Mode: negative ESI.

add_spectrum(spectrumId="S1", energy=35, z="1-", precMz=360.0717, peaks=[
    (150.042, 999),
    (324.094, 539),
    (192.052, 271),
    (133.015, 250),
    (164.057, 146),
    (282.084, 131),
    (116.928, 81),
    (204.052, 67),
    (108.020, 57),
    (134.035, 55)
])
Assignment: Ion C12H15ClN5O6-, likely [M+Cl]- of C12H15N5O6; structure open. Likely class: Purine nucleosides. (p = 0.98). Retention 2.5 min.
Candidates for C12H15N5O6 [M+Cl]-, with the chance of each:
  CC(=O)OCC1OC(n2cnc3c(=O)[nH]c(N)nc32)C(O)C1O, p=0.18
  CC(=O)Nc1nc2c(ncn2C2OC(CO)C(O)C2O)c(=O)[nH]1, p=0.06
  not listed, p=0.76
Peaks:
  108.020 = C4H2N3O-
  134.035 = C6H4N3O-
  150.042 = C5H4N5O-
  164.057 = C6H6N5O- (C6H9ClO5 lost)
  192.052 = C7H6N5O2- (C5H9ClO4 lost)
  204.052 = C8H6N5O2- (C4H9ClO4 lost)
  282.084 = C10H12N5O5- (C2H3ClO lost)
  324.094 = C12H14N5O6- (HCl lost)

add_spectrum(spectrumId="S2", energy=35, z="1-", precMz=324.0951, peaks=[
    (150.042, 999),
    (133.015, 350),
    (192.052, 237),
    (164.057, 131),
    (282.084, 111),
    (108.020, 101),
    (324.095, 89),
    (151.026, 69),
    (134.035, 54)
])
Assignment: The ion is C12H14N5O6-. (p = 1.00). Retention 2.5 min.
Peaks:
  108.020 = C4H2N3O-
  134.035 = C6H4N3O- (C6H10N2O5 lost)
  150.042 = C5H4N5O- (C7H10O5 lost)
  151.026 = C5H3N4O2- (C7H11NO4 lost)
  164.057 = C6H6N5O- (C6H8O5 lost)
  192.052 = C7H6N5O2- (C5H8O4 lost)
  282.084 = C10H12N5O5- (C2H2O lost)
  324.095 = C12H14N5O6- (precursor)

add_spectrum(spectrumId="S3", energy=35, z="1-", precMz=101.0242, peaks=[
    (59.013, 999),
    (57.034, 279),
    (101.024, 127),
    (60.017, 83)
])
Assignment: The ion is C4H5O3-. (p = 1.00). Retention 2.6 min.
Peaks:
  57.034 = C3H5O- (CO2 lost)
  59.013 = C2H3O2- (C2H2O lost)
  101.024 = C4H5O3- (precursor)

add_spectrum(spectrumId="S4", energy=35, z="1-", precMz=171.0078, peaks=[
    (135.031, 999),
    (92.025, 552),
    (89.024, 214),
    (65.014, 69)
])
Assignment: The ion is C5H4ClN4O-. (p = 1.00). Retention 2.6 min.
Peaks:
  65.014 = C3HN2- (C2H3ClN2O lost)
  92.025 = C4H2N3- (CH2ClNO lost)
  135.031 = C5H3N4O- (HCl lost)

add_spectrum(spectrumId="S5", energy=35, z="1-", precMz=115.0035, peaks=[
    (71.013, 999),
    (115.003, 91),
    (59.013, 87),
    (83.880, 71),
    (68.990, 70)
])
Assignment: The ion is C4H3O4-. (p = 0.91). Retention 2.6 min.
Candidates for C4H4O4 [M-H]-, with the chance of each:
  Fumaric acid, O=C(O)C=CC(=O)O, p=0.26
  not listed, p=0.74
Peaks:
  59.013 = C2H3O2- (C2O2 lost)
  71.013 = C3H3O2- (CO2 lost)
  115.003 = C4H3O4- (precursor)

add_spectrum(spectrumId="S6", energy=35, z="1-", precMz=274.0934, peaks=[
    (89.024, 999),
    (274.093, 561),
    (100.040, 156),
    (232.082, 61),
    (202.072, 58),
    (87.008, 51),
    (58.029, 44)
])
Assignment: Ion C11H16NO7-, likely [M-H]- of C11H17NO7; structure open. (p = 0.97). Retention 2.6 min.
Candidates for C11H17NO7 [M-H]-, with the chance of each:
  CC(O)=NC1C2OCC(O2)C(O)C1OC(C)C(=O)O, p=0.43
  CC(=O)NC1C2COC(O2)C(O)C1OC(C)C(=O)O, p=0.06
  not listed, p=0.51
Peaks:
  58.029 = C2H4NO-
  87.008 = C3H3O3- (C8H13NO4 lost)
  89.024 = C3H5O3- (C8H11NO4 lost)
  100.040 = C4H6NO2- (C7H10O5 lost)
  202.072 = C8H12NO5- (C3H4O2 lost)
  232.082 = C9H14NO6- (C2H2O lost)
  274.093 = C11H16NO7- (precursor)

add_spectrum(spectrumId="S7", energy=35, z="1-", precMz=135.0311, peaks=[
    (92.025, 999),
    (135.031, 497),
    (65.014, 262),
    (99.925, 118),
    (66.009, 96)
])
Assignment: The ion is C5H3N4O-. Likely class: Imidazopyrimidines. (p = 1.00). Retention 2.6 min.
Peaks:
  65.014 = C3HN2- (C2H2N2O lost)
  92.025 = C4H2N3- (HNCO lost)
  135.031 = C5H3N4O- (precursor)

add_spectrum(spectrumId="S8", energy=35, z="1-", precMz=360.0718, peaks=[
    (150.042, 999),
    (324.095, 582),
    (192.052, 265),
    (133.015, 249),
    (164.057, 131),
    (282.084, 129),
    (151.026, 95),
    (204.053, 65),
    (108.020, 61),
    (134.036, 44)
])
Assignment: Ion C12H15ClN5O6-, likely [M+Cl]- of C12H15N5O6; structure open. (p = 0.98). Retention 2.6 min.
Candidates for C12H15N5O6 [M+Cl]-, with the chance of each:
  CC(=O)OCC1OC(n2cnc3c(=O)[nH]c(N)nc32)C(O)C1O, p=0.18
  CC(=O)Nc1nc2c(ncn2C2OC(CO)C(O)C2O)c(=O)[nH]1, p=0.06
  not listed, p=0.76
Peaks:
  108.020 = C4H2N3O-
  134.036 = C6H4N3O-
  150.042 = C5H4N5O-
  151.026 = C5H3N4O2-
  164.057 = C6H6N5O- (C6H9ClO5 lost)
  192.052 = C7H6N5O2- (C5H9ClO4 lost)
  204.053 = C8H6N5O2- (C4H9ClO4 lost)
  282.084 = C10H12N5O5- (C2H3ClO lost)
  324.095 = C12H14N5O6- (HCl lost)

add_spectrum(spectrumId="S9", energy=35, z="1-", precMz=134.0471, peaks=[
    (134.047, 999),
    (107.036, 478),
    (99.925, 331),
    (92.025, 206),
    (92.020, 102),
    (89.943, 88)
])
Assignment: Ion C5H4N5-, likely [M-H]- of C5H5N5; structure open. (p = 0.98). Retention 2.6 min.
Candidates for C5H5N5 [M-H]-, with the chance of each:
  Adenine, Nc1nc[nH]c2ncnc1-2, p=0.32
  not listed, p=0.68
Peaks:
  92.025 = C4H2N3- (CH2N2 lost)
  107.036 = C4H3N4- (HCN lost)
  134.047 = C5H4N5- (precursor)

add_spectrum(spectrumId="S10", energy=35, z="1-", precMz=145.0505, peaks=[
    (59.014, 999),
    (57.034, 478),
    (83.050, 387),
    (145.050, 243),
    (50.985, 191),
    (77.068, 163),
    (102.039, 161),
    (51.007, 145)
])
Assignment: The ion is C6H9O4-. (p = 1.00). Retention 2.6 min.
Peaks:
  57.034 = C3H5O- (C3H4O3 lost)
  59.014 = C2H3O2- (C4H6O2 lost)
  83.050 = C5H7O- (CH2O3 lost)
  145.050 = C6H9O4- (precursor)

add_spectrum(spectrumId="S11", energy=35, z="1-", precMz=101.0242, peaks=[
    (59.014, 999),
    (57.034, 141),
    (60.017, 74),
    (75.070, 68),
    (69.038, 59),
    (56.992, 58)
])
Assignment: The ion is C4H5O3-. (p = 0.97). Retention 2.7 min.
Peaks:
  57.034 = C3H5O- (CO2 lost)
  59.014 = C2H3O2- (C2H2O lost)

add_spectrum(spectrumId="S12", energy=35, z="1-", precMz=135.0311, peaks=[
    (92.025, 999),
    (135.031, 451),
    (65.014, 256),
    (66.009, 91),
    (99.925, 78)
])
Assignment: The ion is C5H3N4O-. (p = 1.00). Retention 2.7 min.
Peaks:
  65.014 = C3HN2- (C2H2N2O lost)
  92.025 = C4H2N3- (HNCO lost)
  135.031 = C5H3N4O- (precursor)

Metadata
Organism: Vibrio cholerae
Mass spectrometer: Thermo Fusion Orbitrap
Study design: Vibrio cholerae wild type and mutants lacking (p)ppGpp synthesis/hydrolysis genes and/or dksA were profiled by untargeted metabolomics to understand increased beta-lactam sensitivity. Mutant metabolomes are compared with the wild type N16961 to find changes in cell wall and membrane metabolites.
Method: hilic neg
Material: bacterial cells
Strain: N16961 background
Run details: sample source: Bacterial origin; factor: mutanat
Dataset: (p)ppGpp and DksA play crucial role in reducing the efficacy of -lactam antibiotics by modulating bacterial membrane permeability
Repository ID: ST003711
